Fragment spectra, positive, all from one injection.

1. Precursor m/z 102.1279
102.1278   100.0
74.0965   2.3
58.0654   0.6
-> Likely formula C6H15N ([M+H]+, ion C6H16N+). (p = 0.91). Retention time: 3.3 min. CE 35.
Peak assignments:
  58.0654: C3H8N+ (loss of C3H8)
  74.0965: C4H12N+ (loss of C2H4)
  102.1278: C6H16N+ (precursor)
Candidates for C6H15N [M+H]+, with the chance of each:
  Triethylamine, CCN(CC)CC, p=45%
  not listed, p=55%

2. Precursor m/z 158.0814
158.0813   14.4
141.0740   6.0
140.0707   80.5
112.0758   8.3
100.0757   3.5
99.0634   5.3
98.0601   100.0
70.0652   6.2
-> The ion is C7H12NO3+. (p = 1.00). Retention time: 3.3 min. CE 35.
Peak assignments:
  70.0652: C4H8N+ (loss of C3H4O3)
  98.0601: C5H8NO+ (loss of C2H4O2)
  112.0758: C6H10NO+ (loss of CH2O2)
  140.0707: C7H10NO2+ (loss of H2O)
  158.0813: C7H12NO3+ (precursor)

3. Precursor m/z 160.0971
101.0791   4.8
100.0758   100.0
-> Likely formula C7H13NO3 ([M+H]+, ion C7H14NO3+). (p = 0.99). Retention time: 3.3 min. CE 35.
Peak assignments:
  100.0758: C5H10NO+ (loss of C2H4O2)
Candidates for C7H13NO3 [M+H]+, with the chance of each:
  C2:0 N-Acyl 5-aminovaleric acid, CC(=O)NCCCCC(=O)O, p=36%
  not listed, p=64%

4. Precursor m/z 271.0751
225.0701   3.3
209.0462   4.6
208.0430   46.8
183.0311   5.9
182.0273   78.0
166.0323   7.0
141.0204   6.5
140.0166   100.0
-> The ion is C11H15N2O4S+. (p = 1.00). Retention time: 3.3 min. CE 35.
Peak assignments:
  140.0166: C6H6NOS+
  166.0323: C8H8NOS+
  182.0273: C8H8NO2S+ (loss of C3H7NO2)
  208.0430: C10H10NO2S+ (loss of CH5NO2)

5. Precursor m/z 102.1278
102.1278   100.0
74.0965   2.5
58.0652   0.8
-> Likely formula C6H15N ([M+H]+, ion C6H16N+). (p = 0.91). Retention time: 3.3 min. CE 35.
Peak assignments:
  58.0652: C3H8N+ (loss of C3H8)
  74.0965: C4H12N+ (loss of C2H4)
  102.1278: C6H16N+ (precursor)
Candidates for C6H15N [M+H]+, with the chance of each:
  Triethylamine, CCN(CC)CC, p=45%
  not listed, p=55%

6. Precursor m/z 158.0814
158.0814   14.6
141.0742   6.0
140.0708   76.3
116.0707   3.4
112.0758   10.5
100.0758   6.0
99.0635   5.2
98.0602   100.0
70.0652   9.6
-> The ion is C7H12NO3+. (p = 1.00). Retention time: 3.3 min. CE 35.
Peak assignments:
  70.0652: C4H8N+ (loss of C3H4O3)
  98.0602: C5H8NO+ (loss of C2H4O2)
  100.0758: C5H10NO+ (loss of C2H2O2)
  112.0758: C6H10NO+ (loss of CH2O2)
  140.0708: C7H10NO2+ (loss of H2O)
  158.0814: C7H12NO3+ (precursor)

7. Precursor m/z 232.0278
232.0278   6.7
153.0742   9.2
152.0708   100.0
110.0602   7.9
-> C8H9NO5S, seen as [M+H]+; assigned to Paracetamol sulfate, CC(=O)Nc1ccc(OS(=O)(=O)O)cc1. Likely class: Organic sulfuric acids and derivatives. (p = 0.91). Retention time: 3.3 min. CE 35.
Peak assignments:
  110.0602: C6H8NO+
  152.0708: C8H10NO2+ (loss of SO3)
  232.0278: C8H10NO5S+ (precursor)
Candidates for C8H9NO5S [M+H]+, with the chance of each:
  Paracetamol sulfate, CC(=O)Nc1ccc(OS(=O)(=O)O)cc1, p=91%
  not listed, p=9%

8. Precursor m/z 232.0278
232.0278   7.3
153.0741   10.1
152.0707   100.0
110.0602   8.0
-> C8H9NO5S, seen as [M+H]+; assigned to Paracetamol sulfate, CC(=O)Nc1ccc(OS(=O)(=O)O)cc1. (p = 0.91). Retention time: 3.3 min. CE 35.
Peak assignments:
  110.0602: C6H8NO+
  152.0707: C8H10NO2+ (loss of SO3)
  232.0278: C8H10NO5S+ (precursor)
Candidates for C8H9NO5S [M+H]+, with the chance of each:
  Paracetamol sulfate, CC(=O)Nc1ccc(OS(=O)(=O)O)cc1, p=91%
  not listed, p=9%

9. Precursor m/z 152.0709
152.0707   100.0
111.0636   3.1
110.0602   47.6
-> The ion is C8H10NO2+. May be an in-source fragment. (p = 1.00). Retention time: 3.3 min. CE 35.
Peak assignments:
  110.0602: C6H8NO+ (loss of C2H2O)
  152.0707: C8H10NO2+ (precursor)

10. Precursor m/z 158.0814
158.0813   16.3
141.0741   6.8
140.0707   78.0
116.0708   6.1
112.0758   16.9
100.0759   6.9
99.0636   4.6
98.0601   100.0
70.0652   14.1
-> The ion is C7H12NO3+. (p = 1.00). Retention time: 3.3 min. CE 35.
Peak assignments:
  70.0652: C4H8N+ (loss of C3H4O3)
  98.0601: C5H8NO+ (loss of C2H4O2)
  100.0759: C5H10NO+ (loss of C2H2O2)
  112.0758: C6H10NO+ (loss of CH2O2)
  116.0708: C5H10NO2+ (loss of C2H2O)
  140.0707: C7H10NO2+ (loss of H2O)
  158.0813: C7H12NO3+ (precursor)

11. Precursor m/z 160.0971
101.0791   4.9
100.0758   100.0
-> Likely formula C7H13NO3 ([M+H]+, ion C7H14NO3+). (p = 0.99). Retention time: 3.3 min. CE 35.
Peak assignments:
  100.0758: C5H10NO+ (loss of C2H4O2)
Candidates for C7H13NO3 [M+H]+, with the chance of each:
  C2:0 N-Acyl 5-aminovaleric acid, CC(=O)NCCCCC(=O)O, p=36%
  not listed, p=64%

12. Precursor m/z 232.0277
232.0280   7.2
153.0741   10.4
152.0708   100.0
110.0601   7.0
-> C8H9NO5S, seen as [M+H]+; assigned to Paracetamol sulfate, CC(=O)Nc1ccc(OS(=O)(=O)O)cc1. (p = 0.91). Retention time: 3.4 min. CE 35.
Peak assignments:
  110.0601: C6H8NO+
  152.0708: C8H10NO2+ (loss of SO3)
  232.0280: C8H10NO5S+ (precursor)
Candidates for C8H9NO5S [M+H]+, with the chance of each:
  Paracetamol sulfate, CC(=O)Nc1ccc(OS(=O)(=O)O)cc1, p=91%
  not listed, p=9%

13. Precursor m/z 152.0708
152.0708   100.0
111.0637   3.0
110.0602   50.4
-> The ion is C8H10NO2+. May be an in-source fragment. (p = 1.00). Retention time: 3.4 min. CE 35.
Peak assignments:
  110.0602: C6H8NO+ (loss of C2H2O)
  152.0708: C8H10NO2+ (precursor)

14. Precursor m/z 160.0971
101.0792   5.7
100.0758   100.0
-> Likely formula C7H13NO3 ([M+H]+, ion C7H14NO3+). (p = 0.99). Retention time: 3.4 min. CE 35.
Peak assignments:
  100.0758: C5H10NO+ (loss of C2H4O2)
Candidates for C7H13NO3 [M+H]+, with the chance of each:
  C2:0 N-Acyl 5-aminovaleric acid, CC(=O)NCCCCC(=O)O, p=36%
  not listed, p=64%

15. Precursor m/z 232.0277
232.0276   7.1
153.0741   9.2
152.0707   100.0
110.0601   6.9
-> C8H9NO5S, seen as [M+H]+; assigned to Paracetamol sulfate, CC(=O)Nc1ccc(OS(=O)(=O)O)cc1. (p = 0.91). Retention time: 3.4 min. CE 35.
Peak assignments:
  110.0601: C6H8NO+
  152.0707: C8H10NO2+ (loss of SO3)
  232.0276: C8H10NO5S+ (precursor)
Candidates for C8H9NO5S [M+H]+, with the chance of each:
  Paracetamol sulfate, CC(=O)Nc1ccc(OS(=O)(=O)O)cc1, p=91%
  not listed, p=9%

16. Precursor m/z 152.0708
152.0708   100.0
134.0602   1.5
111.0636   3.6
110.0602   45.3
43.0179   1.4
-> The ion is C8H10NO2+. May be an in-source fragment. (p = 1.00). Retention time: 3.4 min. CE 35.
Peak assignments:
  110.0602: C6H8NO+ (loss of C2H2O)
  152.0708: C8H10NO2+ (precursor)

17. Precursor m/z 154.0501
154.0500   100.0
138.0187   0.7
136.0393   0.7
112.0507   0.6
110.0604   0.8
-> Likely formula C7H7NO3 ([M+H]+, ion C7H8NO3+). (p = 0.99). Retention time: 3.4 min. CE 35.
Peak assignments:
  110.0604: C6H8NO+ (loss of CO2)
  136.0393: C7H6NO2+ (loss of H2O)
  138.0187: C6H4NO3+ (loss of CH4)
  154.0500: C7H8NO3+ (precursor)
Candidates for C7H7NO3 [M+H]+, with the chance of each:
  5-Aminosalicylic acid, Nc1ccc(O)c(C(=O)O)c1, p=31%
  3-amino-4-hydroxybenzoic acid, Nc1cc(C(=O)O)ccc1O, p=13%
  3-amino-5-hydroxybenzoic acid, Nc1cc(O)cc(C(=O)O)c1, p=5%
  5-hydroxy-6-methylidene-1H-pyridine-2-carboxylic acid, C=C1NC(C(=O)O)=CC=C1O, p=4%
  2,3-dihydropyrrolo[2,1-b][1,3]oxazole-5-carboxylic acid, O=C(O)c1ccc2n1CCO2, p=3%
  not listed, p=44%

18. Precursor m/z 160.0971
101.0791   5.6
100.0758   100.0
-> Likely formula C7H13NO3 ([M+H]+, ion C7H14NO3+). (p = 0.99). Retention time: 3.4 min. CE 35.
Peak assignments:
  100.0758: C5H10NO+ (loss of C2H4O2)
Candidates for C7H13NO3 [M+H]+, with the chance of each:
  C2:0 N-Acyl 5-aminovaleric acid, CC(=O)NCCCCC(=O)O, p=36%
  not listed, p=64%

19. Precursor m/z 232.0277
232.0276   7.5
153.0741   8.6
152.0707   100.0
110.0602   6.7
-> C8H9NO5S, seen as [M+H]+; assigned to Paracetamol sulfate, CC(=O)Nc1ccc(OS(=O)(=O)O)cc1. (p = 0.91). Retention time: 3.4 min. CE 35.
Peak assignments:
  110.0602: C6H8NO+
  152.0707: C8H10NO2+ (loss of SO3)
  232.0276: C8H10NO5S+ (precursor)
Candidates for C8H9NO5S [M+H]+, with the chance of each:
  Paracetamol sulfate, CC(=O)Nc1ccc(OS(=O)(=O)O)cc1, p=91%
  not listed, p=9%

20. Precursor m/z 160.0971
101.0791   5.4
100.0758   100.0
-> Likely formula C7H13NO3 ([M+H]+, ion C7H14NO3+). (p = 0.99). Retention time: 3.4 min. CE 35.
Peak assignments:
  100.0758: C5H10NO+ (loss of C2H4O2)
Candidates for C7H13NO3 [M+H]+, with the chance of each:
  C2:0 N-Acyl 5-aminovaleric acid, CC(=O)NCCCCC(=O)O, p=36%
  not listed, p=64%

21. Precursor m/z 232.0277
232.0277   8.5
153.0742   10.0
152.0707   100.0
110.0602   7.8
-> C8H9NO5S, seen as [M+H]+; assigned to Paracetamol sulfate, CC(=O)Nc1ccc(OS(=O)(=O)O)cc1. (p = 0.91). Retention time: 3.4 min. CE 35.
Peak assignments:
  110.0602: C6H8NO+
  152.0707: C8H10NO2+ (loss of SO3)
  232.0277: C8H10NO5S+ (precursor)
Candidates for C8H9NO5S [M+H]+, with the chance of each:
  Paracetamol sulfate, CC(=O)Nc1ccc(OS(=O)(=O)O)cc1, p=91%
  not listed, p=9%

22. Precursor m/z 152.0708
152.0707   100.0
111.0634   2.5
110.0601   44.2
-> The ion is C8H10NO2+. May be an in-source fragment. (p = 1.00). Retention time: 3.4 min. CE 35.
Peak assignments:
  110.0601: C6H8NO+ (loss of C2H2O)
  152.0707: C8H10NO2+ (precursor)

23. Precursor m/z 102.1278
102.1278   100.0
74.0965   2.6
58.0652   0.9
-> Likely formula C6H15N ([M+H]+, ion C6H16N+). (p = 0.91). Retention time: 3.4 min. CE 35.
Peak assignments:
  58.0652: C3H8N+ (loss of C3H8)
  74.0965: C4H12N+ (loss of C2H4)
  102.1278: C6H16N+ (precursor)
Candidates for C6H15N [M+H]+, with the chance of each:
  Triethylamine, CCN(CC)CC, p=45%
  not listed, p=55%

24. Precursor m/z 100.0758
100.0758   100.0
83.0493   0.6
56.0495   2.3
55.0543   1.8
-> The ion is C5H10NO+. (p = 1.00). Retention time: 3.4 min. CE 35.
Peak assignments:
  55.0543: C4H7+ (loss of CH3NO)
  56.0495: C3H6N+ (loss of C2H4O)
  83.0493: C5H7O+ (loss of NH3)
  100.0758: C5H10NO+ (precursor)

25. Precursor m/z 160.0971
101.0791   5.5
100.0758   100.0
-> Likely formula C7H13NO3 ([M+H]+, ion C7H14NO3+). (p = 0.99). Retention time: 3.4 min. CE 35.
Peak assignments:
  100.0758: C5H10NO+ (loss of C2H4O2)
Candidates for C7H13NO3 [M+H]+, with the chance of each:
  C2:0 N-Acyl 5-aminovaleric acid, CC(=O)NCCCCC(=O)O, p=36%
  not listed, p=64%

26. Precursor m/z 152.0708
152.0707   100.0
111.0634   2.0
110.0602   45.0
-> The ion is C8H10NO2+. May be an in-source fragment. (p = 1.00). Retention time: 3.4 min. CE 35.
Peak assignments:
  110.0602: C6H8NO+ (loss of C2H2O)
  152.0707: C8H10NO2+ (precursor)

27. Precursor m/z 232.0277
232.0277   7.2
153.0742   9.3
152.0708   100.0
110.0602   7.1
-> C8H9NO5S, seen as [M+H]+; assigned to Paracetamol sulfate, CC(=O)Nc1ccc(OS(=O)(=O)O)cc1. Likely class: Organic sulfuric acids and derivatives. (p = 0.91). Retention time: 3.4 min. CE 35.
Peak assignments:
  110.0602: C6H8NO+
  152.0708: C8H10NO2+ (loss of SO3)
  232.0277: C8H10NO5S+ (precursor)
Candidates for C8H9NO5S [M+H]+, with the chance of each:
  Paracetamol sulfate, CC(=O)Nc1ccc(OS(=O)(=O)O)cc1, p=91%
  not listed, p=9%

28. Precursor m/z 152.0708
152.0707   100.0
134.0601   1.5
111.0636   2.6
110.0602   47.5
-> The ion is C8H10NO2+. May be an in-source fragment. (p = 1.00). Retention time: 3.4 min. CE 35.
Peak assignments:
  110.0602: C6H8NO+ (loss of C2H2O)
  152.0707: C8H10NO2+ (precursor)

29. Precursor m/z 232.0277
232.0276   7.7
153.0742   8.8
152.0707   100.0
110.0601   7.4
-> C8H9NO5S, seen as [M+H]+; assigned to Paracetamol sulfate, CC(=O)Nc1ccc(OS(=O)(=O)O)cc1. (p = 0.91). Retention time: 3.5 min. CE 35.
Peak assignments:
  110.0601: C6H8NO+
  152.0707: C8H10NO2+ (loss of SO3)
  232.0276: C8H10NO5S+ (precursor)
Candidates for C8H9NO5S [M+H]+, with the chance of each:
  Paracetamol sulfate, CC(=O)Nc1ccc(OS(=O)(=O)O)cc1, p=91%
  not listed, p=9%

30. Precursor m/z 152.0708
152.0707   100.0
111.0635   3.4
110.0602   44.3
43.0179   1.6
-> The ion is C8H10NO2+. May be an in-source fragment. (p = 1.00). Retention time: 3.5 min. CE 35.
Peak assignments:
  110.0602: C6H8NO+ (loss of C2H2O)
  152.0707: C8H10NO2+ (precursor)

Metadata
Mass spectrometer: Thermo Orbitrap Exploris 480
Preparation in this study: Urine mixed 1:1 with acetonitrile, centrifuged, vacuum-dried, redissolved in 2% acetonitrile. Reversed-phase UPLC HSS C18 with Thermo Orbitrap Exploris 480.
This injection: run type: pooled QC; chromatography: Reversed phase; ACQUITY UPLC HSS C18 (100 x 2.1mm,1.8um); material: Urine
Dataset: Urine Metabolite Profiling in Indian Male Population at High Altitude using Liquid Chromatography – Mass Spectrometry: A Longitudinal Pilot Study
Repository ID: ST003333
